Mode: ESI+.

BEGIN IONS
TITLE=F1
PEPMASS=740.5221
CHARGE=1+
145.028 16 C9H5O2+
163.039 31 C9H7O3+
177.054 100 C10H9O3+
178.058 12
263.236 3
306.278 4
599.504 52 C39H67O4+
600.508 22
601.513 4
END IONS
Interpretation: Lipid: PE 36:4 (C41H74NO8P, [M+H]+). It comes off at 11.1 min.

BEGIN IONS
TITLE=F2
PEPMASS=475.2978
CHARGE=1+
251.046 95 C12H12O4P+
252.050 14
307.109 95 C16H20O4P+
308.112 21
363.172 100 C20H28O4P+
364.175 22
365.177 5
419.236 9 C24H36O4P+ (loss of C4H8)
END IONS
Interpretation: Ion C28H44O4P+, likely [M+H]+ of C28H43O4P; structure open. Confidence 0.90. It comes off at 10.5 min.
Structure candidates for C28H43O4P [M+H]+, most likely first: 0.30 bis(2,4-ditert-butylphenyl) hydrogen phosphate, CC(C)(C)c1ccc(OP(=O)(O)Oc2ccc(C(C)(C)C)cc2C(C)(C)C)c(C(C)(C)C)c1; 0.07 bis(2,6-ditert-butylphenyl) hydrogen phosphate, CC(C)(C)c1cccc(C(C)(C)C)c1OP(=O)(O)Oc1c(C(C)(C)C)cccc1C(C)(C)C; 0.04 CC(C)(C)CC(C)(C)c1ccc(OP(=O)(O)Oc2ccc(C(C)(C)CC(C)(C)C)cc2)cc1; 0.03 bis(3,5-ditert-butylphenyl) hydrogen phosphate, CC(C)(C)c1cc(OP(=O)(O)Oc2cc(C(C)(C)C)cc(C(C)(C)C)c2)cc(C(C)(C)C)c1; 0.56 not listed

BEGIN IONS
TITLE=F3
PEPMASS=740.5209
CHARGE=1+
95.086 3
109.098 3
121.101 3
164.009 5
195.003 11
263.236 10
304.264 17 C20H34NO+
305.268 5
306.279 23 C20H36NO+
307.281 7
337.273 9
338.274 3
551.503 4 C35H67O4+
577.523 4
599.504 100 C39H67O4+
600.507 46
601.511 9
603.537 4 C39H71O4+
740.518 4 precursor
END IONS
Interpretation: Lipid: PE 36:4 (C41H74NO8P, [M+H]+). It comes off at 13.1 min.

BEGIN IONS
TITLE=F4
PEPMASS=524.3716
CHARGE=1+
86.097 4 C5H12N+
104.108 19 C5H14NO+
125.001 7 C2H6O4P+
184.073 100 C5H15NO4P+
185.076 6
258.111 3
341.305 5 C21H41O3+
506.362 5 C26H53NO6P+ (loss of H2O)
524.372 23 precursor
END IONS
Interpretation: lysophosphatidylcholine; LPC 18:0; C26H54NO7P; [M+H]+. It comes off at 7.7 min.

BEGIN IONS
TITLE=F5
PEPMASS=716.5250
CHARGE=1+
97.067 3
109.102 4 C8H13+
123.117 6 C9H15+
137.134 4
149.136 3
163.151 3
239.239 4
261.223 7 C18H29O+
263.238 6 C18H31O+
282.281 14
283.278 3
302.248 3
303.253 7 C17H35O4+
304.263 18
305.270 4
306.282 12
308.289 9
313.271 3
337.271 4
573.490 34 C37H65O4+
574.485 11 C36H64NO4+
575.504 100 C37H67O4+
576.507 35
577.518 25 C37H69O4+
578.518 8
713.585 3
714.600 3
END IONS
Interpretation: PE 34:2, C39H74NO8P, [M+H]+; phosphatidylethanolamine by its class-specific fragments. Sum composition; the individual chains are not resolved. It comes off at 9.4 min.

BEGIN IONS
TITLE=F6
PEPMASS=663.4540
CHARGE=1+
383.139 5
439.205 26 C26H32O4P+
440.208 7
495.266 100 C30H40O4P+
496.270 32
497.272 4
551.329 73 C34H48O4P+
552.332 28
553.336 5
607.391 45 C38H56O4P+ (loss of C4H8)
608.393 19
609.400 4
663.453 18 precursor
END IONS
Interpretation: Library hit: Tris(2,4-di-tert-butylphenyl)phosphate; C42H63O4P; [M+H]+; CC(C)(C)c1cc(C(C)(C)C)ccc1OP(=O)(Oc1ccc(C(C)(C)C)cc1C(C)(C)C)Oc1ccc(C(C)(C)C)cc1C(C)(C)C. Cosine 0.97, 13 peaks. It comes off at 11.8 min.

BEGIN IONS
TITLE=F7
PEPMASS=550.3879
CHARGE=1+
86.096 3
104.107 20 C5H14NO+
105.109 4
124.995 5
184.027 3
184.073 100 C5H15NO4P+
185.076 4
258.110 4
367.325 5
532.374 4
533.386 3
550.387 31 precursor
END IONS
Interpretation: [M+H]+ of LPC 20:1, C28H56NO7P (rule-based lipid annotation). It comes off at 7.8 min.

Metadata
Source given for the study: food metagenome
Acquired on: maXis
Preparation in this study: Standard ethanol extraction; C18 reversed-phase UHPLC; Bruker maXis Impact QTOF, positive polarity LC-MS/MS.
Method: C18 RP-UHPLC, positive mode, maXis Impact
Extract: ethanol
Material: oat
Study: GFOP - Food - Plate11 grain nut
